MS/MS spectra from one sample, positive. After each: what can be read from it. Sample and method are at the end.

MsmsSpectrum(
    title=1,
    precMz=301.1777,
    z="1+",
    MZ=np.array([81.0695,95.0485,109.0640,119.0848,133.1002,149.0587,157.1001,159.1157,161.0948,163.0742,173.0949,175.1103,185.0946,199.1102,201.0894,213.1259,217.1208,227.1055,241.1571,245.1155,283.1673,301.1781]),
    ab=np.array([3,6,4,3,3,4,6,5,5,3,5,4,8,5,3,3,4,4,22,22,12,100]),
    ion=["C6H9+","C6H7O+","C7H9O+","C9H11+","C10H13+","C9H9O2+","C12H13+","C12H15+","C11H13O+","C10H11O2+","C12H13O+","C12H15O+","C13H13O+","C14H15O+","C13H13O2+","C15H17O+ (loss of C4H8O2)","C14H17O2+ (loss of C5H8O)","C15H15O2+ (loss of C4H10O)","C17H21O+ (loss of C2H4O2)","C15H17O3+ (loss of C4H8)","C19H23O2+ (loss of H2O)","precursor"]
)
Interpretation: Composition C19H25O3+; not identified further. tR 5.3 min.

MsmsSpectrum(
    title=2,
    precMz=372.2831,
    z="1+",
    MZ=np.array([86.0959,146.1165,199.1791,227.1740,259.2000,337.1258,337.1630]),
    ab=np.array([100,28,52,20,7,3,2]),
    ion=["C5H12N+","C7H16NO2+","C11H23N2O+","C12H23N2O2+","C13H27N2O3+","",""]
)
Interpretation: Likely formula C19H37N3O4 ([M+H]+, ion C19H38N3O4+). tR 5.3 min.

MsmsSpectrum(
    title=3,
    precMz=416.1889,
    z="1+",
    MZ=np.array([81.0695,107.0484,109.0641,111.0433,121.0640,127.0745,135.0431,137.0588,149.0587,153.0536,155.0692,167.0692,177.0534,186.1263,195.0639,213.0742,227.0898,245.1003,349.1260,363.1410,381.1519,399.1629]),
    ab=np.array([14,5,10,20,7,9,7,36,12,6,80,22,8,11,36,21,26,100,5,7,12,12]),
    ion=["C6H9+","C7H7O+","C7H9O+","C6H7O2+","C8H9O+","C7H11O2+","C8H7O2+","C8H9O2+","C9H9O2+","C8H9O3+","C8H11O3+","C9H11O3+","C10H9O3+","C13H16N+","C10H11O4+","C10H13O5+","C11H15O5+","C11H17O6+","C18H21O7+ (loss of CH9NO2)","C19H23O7+ (loss of 2 H2O + NH3)","C19H25O8+ (loss of H2O + NH3)","C19H27O9+ (loss of NH3)"]
)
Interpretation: Likely formula C19H26O9 ([M+NH4]+, ion C19H30NO9+). tR 5.3 min.

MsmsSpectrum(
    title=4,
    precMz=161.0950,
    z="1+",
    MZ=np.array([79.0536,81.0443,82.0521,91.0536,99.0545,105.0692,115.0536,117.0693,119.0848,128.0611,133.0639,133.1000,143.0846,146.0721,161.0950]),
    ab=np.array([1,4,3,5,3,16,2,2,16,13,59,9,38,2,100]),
    ion=["","","","C7H7+ (loss of C4H6O)","","C8H9+ (loss of C3H4O)","","","C9H11+ (loss of C2H2O)","C10H8+•","C9H9O+ (loss of C2H4)","C10H13+ (loss of CO)","C11H11+ (loss of H2O)","","precursor"]
)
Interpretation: Composition C11H13O+; not identified further. Another ion of the same compound would help confirm this. tR 5.3 min.

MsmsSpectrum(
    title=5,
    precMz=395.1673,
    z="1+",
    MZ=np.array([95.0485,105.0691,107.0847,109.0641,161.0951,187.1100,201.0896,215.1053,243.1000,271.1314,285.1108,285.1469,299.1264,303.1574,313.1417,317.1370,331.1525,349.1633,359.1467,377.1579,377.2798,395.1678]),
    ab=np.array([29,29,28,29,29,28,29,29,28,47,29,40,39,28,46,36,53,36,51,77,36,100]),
    ion=["C6H7O+","C8H9+","C8H11+","C7H9O+","C11H13O+","C13H15O+","C13H13O2+","C14H15O2+","C15H15O3+","C17H19O3+","C17H17O4+","C18H21O3+","C18H19O4+ (loss of C2H8O4)","C18H23O4+ (loss of C2H4O4)","C19H21O4+ (loss of CH6O4)","C18H21O5+ (loss of C2H6O3)","C19H23O5+ (loss of CH2O2 + H2O)","C19H25O6+ (loss of CH2O2)","C20H23O6+ (loss of 2 H2O)","C20H25O7+ (loss of H2O)","","precursor"]
)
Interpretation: Likely formula C20H26O8 ([M+H]+, ion C20H27O8+). Likely class: Prenol lipids. tR 5.4 min.

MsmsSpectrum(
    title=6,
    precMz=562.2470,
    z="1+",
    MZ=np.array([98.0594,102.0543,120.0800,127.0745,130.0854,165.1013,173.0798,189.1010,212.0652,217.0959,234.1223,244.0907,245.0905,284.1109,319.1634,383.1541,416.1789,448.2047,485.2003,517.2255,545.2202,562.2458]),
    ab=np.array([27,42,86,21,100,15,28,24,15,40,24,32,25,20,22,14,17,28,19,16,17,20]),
    ion=["C5H8NO+","C4H8NO2+","C8H10N+","C7H11O2+","C6H12NO2+","C9H13N2O+","C8H13O4+","C11H13N2O+","C8H10N3O4+","C12H13N2O2+","C12H16N3O2+","C9H14N3O5+","C13H13N2O3+","C13H18NO6+","C17H23N2O4+","C16H23N4O7+","C21H26N3O6+","C22H30N3O7+","C24H29N4O7+ (loss of C2H7NO2)","C25H33N4O8+ (loss of CH3NO)","C26H33N4O9+ (loss of NH3)","precursor"]
)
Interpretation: Likely formula C26H35N5O9 ([M+H]+, ion C26H36N5O9+). tR 5.4 min.

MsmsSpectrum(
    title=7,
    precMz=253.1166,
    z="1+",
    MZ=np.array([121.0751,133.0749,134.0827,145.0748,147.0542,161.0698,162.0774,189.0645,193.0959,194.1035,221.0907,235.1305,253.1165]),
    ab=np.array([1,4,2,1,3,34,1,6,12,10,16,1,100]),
    ion=["","C8H9N2+","","","C8H7N2O+","C9H9N2O+ (loss of C3H8O3)","","C10H9N2O2+ (loss of C2H8O2)","C10H13N2O2+ (loss of C2H4O2)","C10H14N2O2+•","C11H13N2O3+ (loss of CH4O)","","precursor"]
)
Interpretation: Likely formula C12H16N2O4 ([M+H]+, ion C12H17N2O4+). tR 5.4 min.
Ranked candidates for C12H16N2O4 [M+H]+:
  methyl 3-[5-(3-methoxy-3-oxopropyl)pyrazin-2-yl]propanoate, COC(=O)CCc1cnc(CCC(=O)OC)cn1 (11%)
  other (89%)

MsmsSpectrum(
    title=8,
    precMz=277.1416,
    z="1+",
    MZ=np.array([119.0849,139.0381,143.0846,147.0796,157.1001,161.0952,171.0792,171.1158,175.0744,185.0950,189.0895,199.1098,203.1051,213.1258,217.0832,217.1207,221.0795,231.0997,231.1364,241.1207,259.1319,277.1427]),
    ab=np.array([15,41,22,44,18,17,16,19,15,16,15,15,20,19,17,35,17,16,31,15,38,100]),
    ion=["C9H11+","C7H7O3+","C11H11+","C10H11O+","C12H13+","C11H13O+","C12H11O+","C13H15+","C11H11O2+","C13H13O+ (loss of C3H8O3)","C12H13O2+ (loss of C4H8O2)","C14H15O+ (loss of C2H6O3)","C13H15O2+ (loss of C3H6O2)","C15H17O+ (loss of CH2O2 + H2O)","","C14H17O2+ (loss of C2H4O2)","C12H13O4+ (loss of C4H8)","C14H15O3+ (loss of C2H6O)","C15H19O2+ (loss of CH2O2)","C16H17O2+ (loss of 2 H2O)","C16H19O3+ (loss of H2O)","precursor"]
)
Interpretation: Composition C16H21O4+; not identified further. tR 5.4 min.

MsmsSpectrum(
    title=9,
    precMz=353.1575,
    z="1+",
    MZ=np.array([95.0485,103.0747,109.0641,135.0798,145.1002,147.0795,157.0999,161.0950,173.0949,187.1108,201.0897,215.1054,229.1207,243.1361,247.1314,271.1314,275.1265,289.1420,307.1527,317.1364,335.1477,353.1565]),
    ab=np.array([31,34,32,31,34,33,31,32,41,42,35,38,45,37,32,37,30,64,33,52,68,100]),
    ion=["C6H7O+","C5H11O2+","C7H9O+","C9H11O+","C11H13+","C10H11O+","C12H13+","C11H13O+","C12H13O+","C13H15O+","C13H13O2+","C14H15O2+","C15H17O2+","C16H19O2+","C15H19O3+","C17H19O3+ (loss of CH6O4)","C16H19O4+ (loss of C2H6O3)","C17H21O4+ (loss of CH2O2 + H2O)","C17H23O5+ (loss of CH2O2)","C18H21O5+ (loss of 2 H2O)","C18H23O6+ (loss of H2O)","precursor"]
)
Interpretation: Likely formula C18H24O7 ([M+H]+, ion C18H25O7+). tR 5.4 min.

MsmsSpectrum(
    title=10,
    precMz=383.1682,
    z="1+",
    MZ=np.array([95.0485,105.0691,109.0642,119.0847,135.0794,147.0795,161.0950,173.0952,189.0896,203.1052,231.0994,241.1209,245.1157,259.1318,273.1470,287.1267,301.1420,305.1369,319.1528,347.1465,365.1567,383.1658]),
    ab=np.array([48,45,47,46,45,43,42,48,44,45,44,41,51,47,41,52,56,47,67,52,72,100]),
    ion=["C6H7O+","C8H9+","C7H9O+","C9H11+","C9H11O+","C10H11O+","C11H13O+","C12H13O+","C12H13O2+","C13H15O2+","C14H15O3+","C16H17O2+","C15H17O3+","C16H19O3+","C17H21O3+","C17H19O4+ (loss of C2H8O4)","C18H21O4+ (loss of CH6O4)","C17H21O5+ (loss of C2H6O3)","C18H23O5+ (loss of CH2O2 + H2O)","C19H23O6+ (loss of 2 H2O)","C19H25O7+ (loss of H2O)","precursor"]
)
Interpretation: Likely formula C19H26O8 ([M+H]+, ion C19H27O8+). tR 5.4 min.

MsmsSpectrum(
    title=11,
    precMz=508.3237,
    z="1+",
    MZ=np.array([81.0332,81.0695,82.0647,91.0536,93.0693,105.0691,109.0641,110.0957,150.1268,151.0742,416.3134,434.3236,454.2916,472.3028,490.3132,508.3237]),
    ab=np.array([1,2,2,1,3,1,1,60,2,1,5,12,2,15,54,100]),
    ion=["","","","","C7H9+","","","C7H12N+","","","C26H42NO3+ (loss of C2H4O4)","C26H44NO4+ (loss of C2H2O3)","","C28H42NO5+ (loss of 2 H2O)","C28H44NO6+ (loss of H2O)","precursor"]
)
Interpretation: Composition C28H46NO7+; not identified further. tR 5.4 min.

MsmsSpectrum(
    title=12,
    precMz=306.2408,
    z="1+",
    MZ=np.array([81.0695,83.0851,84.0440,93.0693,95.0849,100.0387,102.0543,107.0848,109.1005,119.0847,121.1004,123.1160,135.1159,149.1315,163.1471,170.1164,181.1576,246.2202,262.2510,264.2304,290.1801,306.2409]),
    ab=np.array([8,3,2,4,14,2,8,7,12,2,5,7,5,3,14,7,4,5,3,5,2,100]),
    ion=["C6H9+","C6H11+","C4H6NO+","C7H9+","C7H11+","C4H6NO2+","C4H8NO2+","C8H11+","C8H13+","C9H11+","C9H13+","C9H15+","C10H15+","C11H17+","C12H19+","C9H16NO2+","C12H21O+","C17H28N+ (loss of C2H4O2)","C18H32N+ (loss of CO2)","C17H30NO+ (loss of C2H2O)","","precursor"]
)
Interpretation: Composition C19H32NO2+; not identified further. tR 5.5 min.

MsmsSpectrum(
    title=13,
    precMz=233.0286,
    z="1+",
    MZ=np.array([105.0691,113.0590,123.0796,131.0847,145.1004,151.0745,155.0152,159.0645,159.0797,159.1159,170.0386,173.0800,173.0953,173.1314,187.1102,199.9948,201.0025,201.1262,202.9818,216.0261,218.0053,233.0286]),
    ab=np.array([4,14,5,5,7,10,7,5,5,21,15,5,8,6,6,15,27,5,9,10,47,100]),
    ion=["C8H9+","C6H9O2+","C8H11O+","","","C9H11O2+ (loss of H2OS2)","C7H7O2S+ (loss of C2H6OS)","","","","C8H10O2S+•","","","","","C8H8O2S2+•","C8H9O2S2+ (loss of CH4O)","","C7H7O3S2+ (loss of C2H6)","C9H12O2S2+•","C8H10O3S2+•","precursor"]
)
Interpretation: Likely formula C9H12O3S2 ([M+H]+, ion C9H13O3S2+). tR 5.5 min.

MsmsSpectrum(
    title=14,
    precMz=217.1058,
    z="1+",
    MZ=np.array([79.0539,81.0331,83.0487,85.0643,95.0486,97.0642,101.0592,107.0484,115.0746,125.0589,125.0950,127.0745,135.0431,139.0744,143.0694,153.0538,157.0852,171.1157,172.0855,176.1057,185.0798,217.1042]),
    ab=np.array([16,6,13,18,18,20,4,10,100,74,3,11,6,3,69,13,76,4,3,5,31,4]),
    ion=["C6H7+","C5H5O+","C5H7O+","C5H9O+","C6H7O+","C6H9O+","C5H9O2+","C7H7O+","C6H11O2+","C7H9O2+ (loss of C3H8O3)","","C7H11O2+ (loss of C3H6O3)","C8H7O2+ (loss of C2H10O3)","","C7H11O3+ (loss of C3H6O2)","C8H9O3+ (loss of C2H8O2)","C8H13O3+ (loss of C2H4O2)","","","","C9H13O4+ (loss of CH4O)","precursor"]
)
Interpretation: Likely formula C10H16O5 ([M+H]+, ion C10H17O5+). tR 5.5 min.

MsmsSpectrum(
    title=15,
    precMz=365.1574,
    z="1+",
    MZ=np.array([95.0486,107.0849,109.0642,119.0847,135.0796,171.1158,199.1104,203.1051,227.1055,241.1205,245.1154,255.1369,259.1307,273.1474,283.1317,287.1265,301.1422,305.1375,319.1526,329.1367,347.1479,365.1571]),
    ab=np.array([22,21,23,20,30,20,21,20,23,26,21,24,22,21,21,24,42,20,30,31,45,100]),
    ion=["C6H7O+","C8H11+","C7H9O+","C9H11+","C9H11O+","C13H15+","C14H15O+","C13H15O2+","C15H15O2+","C16H17O2+","C15H17O3+","C17H19O2+","C16H19O3+","C17H21O3+ (loss of C2H4O4)","C18H19O3+ (loss of CH6O4)","C17H19O4+ (loss of C2H6O3)","C18H21O4+ (loss of CH2O2 + H2O)","","C18H23O5+ (loss of CH2O2)","C19H21O5+ (loss of 2 H2O)","C19H23O6+ (loss of H2O)","precursor"]
)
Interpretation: Composition C19H25O7+; not identified further. tR 5.5 min.

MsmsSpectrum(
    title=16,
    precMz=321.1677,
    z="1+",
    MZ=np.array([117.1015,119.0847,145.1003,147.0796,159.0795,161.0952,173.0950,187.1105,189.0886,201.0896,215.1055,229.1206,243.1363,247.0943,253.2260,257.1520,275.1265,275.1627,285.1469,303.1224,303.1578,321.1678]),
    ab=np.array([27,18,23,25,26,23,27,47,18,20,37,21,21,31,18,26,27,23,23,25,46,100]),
    ion=["","C9H11+","C11H13+","C10H11O+","C11H11O+","C11H13O+","C12H13O+","C13H15O+","","C13H13O2+","C14H15O2+","C15H17O2+ (loss of C3H8O3)","C16H19O2+ (loss of C2H6O3)","C14H15O4+ (loss of C4H10O)","","C17H21O2+ (loss of CH2O2 + H2O)","C16H19O4+ (loss of C2H6O)","C17H23O3+ (loss of CH2O2)","C18H21O3+ (loss of 2 H2O)","","C18H23O4+ (loss of H2O)","precursor"]
)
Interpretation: Composition C18H25O5+; not identified further. tR 5.5 min.

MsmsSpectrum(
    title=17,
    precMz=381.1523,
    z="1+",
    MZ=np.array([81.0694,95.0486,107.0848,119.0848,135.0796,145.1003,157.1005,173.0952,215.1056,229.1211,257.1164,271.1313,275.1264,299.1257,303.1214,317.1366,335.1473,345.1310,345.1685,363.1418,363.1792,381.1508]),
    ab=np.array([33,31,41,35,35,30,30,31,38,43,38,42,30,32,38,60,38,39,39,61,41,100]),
    ion=["C6H9+","C6H7O+","C8H11+","C9H11+","C9H11O+","C11H13+","C12H13+","C12H13O+","C14H15O2+","C15H17O2+","C16H17O3+","C17H19O3+","C16H19O4+","C18H19O4+ (loss of CH6O4)","C17H19O5+ (loss of C2H6O3)","C18H21O5+ (loss of CH2O2 + H2O)","C18H23O6+ (loss of CH2O2)","C19H21O6+ (loss of 2 H2O)","","C19H23O7+ (loss of H2O)","","precursor"]
)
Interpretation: Likely formula C19H24O8 ([M+H]+, ion C19H25O8+). tR 5.5 min.

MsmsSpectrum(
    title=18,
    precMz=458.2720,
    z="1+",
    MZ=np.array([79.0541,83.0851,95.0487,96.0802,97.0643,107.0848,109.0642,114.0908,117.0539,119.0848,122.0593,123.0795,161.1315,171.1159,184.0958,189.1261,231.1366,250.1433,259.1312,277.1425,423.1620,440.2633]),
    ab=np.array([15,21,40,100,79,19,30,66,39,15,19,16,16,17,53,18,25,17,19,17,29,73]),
    ion=["C6H7+","C6H11+","C6H7O+","C6H10N+","C6H9O+","C8H11+","C7H9O+","C6H12NO+","C5H9O3+","C9H11+","C7H8NO+","C8H11O+","C12H17+","C13H15+","C9H14NO3+","C13H17O+","C15H19O2+","","","","",""]
)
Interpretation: Composition C23H40NO8+; not identified further. tR 5.5 min.

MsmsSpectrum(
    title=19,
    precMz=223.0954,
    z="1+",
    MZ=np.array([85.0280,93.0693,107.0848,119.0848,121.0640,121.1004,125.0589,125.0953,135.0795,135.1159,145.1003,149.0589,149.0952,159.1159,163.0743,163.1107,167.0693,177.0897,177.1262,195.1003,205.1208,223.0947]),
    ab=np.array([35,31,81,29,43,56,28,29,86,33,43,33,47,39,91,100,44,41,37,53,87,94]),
    ion=["C4H5O2+","C7H9+","C8H11+","C9H11+","C8H9O+","C9H13+","C7H9O2+ (loss of C5H6O2)","C8H13O+ (loss of C4H2O3)","C9H11O+ (loss of C3H4O3)","C10H15+ (loss of C2O4)","C11H13+ (loss of CH2O4)","C9H9O2+ (loss of C3H6O2)","C10H13O+ (loss of C2H2O3)","","C10H11O2+ (loss of C2H4O2)","","C9H11O3+ (loss of C3H4O)","C11H13O2+ (loss of CH2O2)","","C11H15O3+ (loss of CO)","","precursor"]
)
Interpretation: Composition C12H15O4+; not identified further. tR 5.5 min.

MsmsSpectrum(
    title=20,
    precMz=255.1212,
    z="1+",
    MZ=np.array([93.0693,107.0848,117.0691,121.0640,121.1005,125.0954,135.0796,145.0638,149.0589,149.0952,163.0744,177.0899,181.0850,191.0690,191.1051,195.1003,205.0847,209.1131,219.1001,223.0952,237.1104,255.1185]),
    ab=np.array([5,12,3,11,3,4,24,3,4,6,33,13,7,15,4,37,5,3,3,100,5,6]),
    ion=["C7H9+","C8H11+","","C8H9O+","","","C9H11O+","","C9H9O2+","C10H13O+","C10H11O2+ (loss of C3H8O3)","C11H13O2+ (loss of C2H6O3)","C10H13O3+ (loss of C3H6O2)","C11H11O3+ (loss of C2H8O2)","","C11H15O3+ (loss of C2H4O2)","C12H13O3+ (loss of CH6O2)","","","C12H15O4+ (loss of CH4O)","C13H17O4+ (loss of H2O)","precursor"]
)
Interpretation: Likely formula C13H18O5 ([M+H]+, ion C13H19O5+). tR 5.5 min.

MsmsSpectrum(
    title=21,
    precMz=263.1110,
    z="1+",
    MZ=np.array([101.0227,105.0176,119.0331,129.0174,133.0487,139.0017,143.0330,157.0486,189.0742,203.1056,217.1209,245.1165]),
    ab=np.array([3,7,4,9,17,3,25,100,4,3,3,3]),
    ion=["","C3H5O4+","C4H7O4+","C5H5O4+","C5H9O4+","","C6H7O4+","C7H9O4+","","","",""]
)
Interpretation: Likely formula C11H18O7 ([M+H]+, ion C11H19O7+). Likely class: Carboxylic acids and derivatives. tR 5.5 min.

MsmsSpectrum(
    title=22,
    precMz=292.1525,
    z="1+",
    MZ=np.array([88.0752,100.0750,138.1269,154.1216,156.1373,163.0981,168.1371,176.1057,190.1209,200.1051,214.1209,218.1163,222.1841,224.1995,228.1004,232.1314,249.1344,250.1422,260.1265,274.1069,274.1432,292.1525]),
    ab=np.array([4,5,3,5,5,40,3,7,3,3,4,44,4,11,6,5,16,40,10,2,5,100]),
    ion=["C4H10NO+","C5H10NO+","C9H16N+","C9H16NO+","C9H18NO+","C10H13NO+•","C10H18NO+","C11H14NO+","C12H16NO+","C13H14NO+ (loss of C3H8O3)","C14H16NO+ (loss of C2H6O3)","C13H16NO2+ (loss of C3H6O2)","","","C14H14NO2+ (loss of C2H8O2)","C14H18NO2+ (loss of C2H4O2)","C14H19NO3+•","C14H20NO3+ (loss of C2H2O)","C15H18NO3+ (loss of CH4O)","","","precursor"]
)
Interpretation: Likely formula C16H21NO4 ([M+H]+, ion C16H22NO4+). tR 5.6 min.

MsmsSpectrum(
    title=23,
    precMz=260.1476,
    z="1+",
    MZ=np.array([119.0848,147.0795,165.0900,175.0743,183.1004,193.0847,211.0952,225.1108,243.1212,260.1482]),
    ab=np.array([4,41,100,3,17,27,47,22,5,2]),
    ion=["C9H11+","C10H11O+","C10H13O2+ (loss of C2H9NO3)","","C10H15O3+ (loss of C2H7NO2)","C11H13O3+ (loss of CH9NO2)","C11H15O4+ (loss of CH7NO)","C12H17O4+ (loss of H2O + NH3)","C12H19O5+ (loss of NH3)","precursor"]
)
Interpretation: Composition C12H22NO5+; not identified further. tR 5.6 min.

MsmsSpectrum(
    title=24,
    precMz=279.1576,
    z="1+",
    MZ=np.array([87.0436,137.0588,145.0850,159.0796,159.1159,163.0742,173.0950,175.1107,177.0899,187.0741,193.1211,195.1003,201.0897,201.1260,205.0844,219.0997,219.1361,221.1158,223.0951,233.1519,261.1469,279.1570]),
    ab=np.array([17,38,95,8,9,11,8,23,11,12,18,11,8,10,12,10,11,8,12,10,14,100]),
    ion=["C4H7O2+","C8H9O2+","C7H13O3+","C11H11O+","C12H15+","C10H11O2+","C12H13O+","C12H15O+","C11H13O2+","","C12H17O2+ (loss of C4H6O2)","C11H15O3+ (loss of C5H8O)","C13H13O2+ (loss of C3H10O2)","C14H17O+ (loss of C2H6O3)","C12H13O3+ (loss of C4H10O)","C13H15O3+ (loss of C3H8O)","C14H19O2+ (loss of C2H4O2)","C13H17O3+ (loss of C3H6O)","C12H15O4+ (loss of C4H8)","C15H21O2+ (loss of CH2O2)","C16H21O3+ (loss of H2O)","precursor"]
)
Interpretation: Composition C16H23O4+; not identified further. tR 5.6 min.

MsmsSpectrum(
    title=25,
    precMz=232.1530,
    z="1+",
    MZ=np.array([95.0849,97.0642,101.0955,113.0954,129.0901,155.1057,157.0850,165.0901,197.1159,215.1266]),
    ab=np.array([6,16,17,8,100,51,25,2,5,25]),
    ion=["C7H11+","C6H9O+","C6H13O+","C7H13O+","C7H13O2+","C9H15O2+ (loss of C2H7NO2)","C8H13O3+ (loss of C3H9NO)","","C11H17O3+ (loss of H2O + NH3)","C11H19O4+ (loss of NH3)"]
)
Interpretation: Composition C11H22NO4+; not identified further. tR 5.6 min.

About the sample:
Source given for the study: environmental samples
MS platform: Q Exactive
Preparation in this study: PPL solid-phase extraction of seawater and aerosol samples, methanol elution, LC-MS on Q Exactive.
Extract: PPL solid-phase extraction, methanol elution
Material: seawater dissolved organic matter
Time: bloom 3
Title: IIN - MART2018 Sea Spray Aerosol
MassIVE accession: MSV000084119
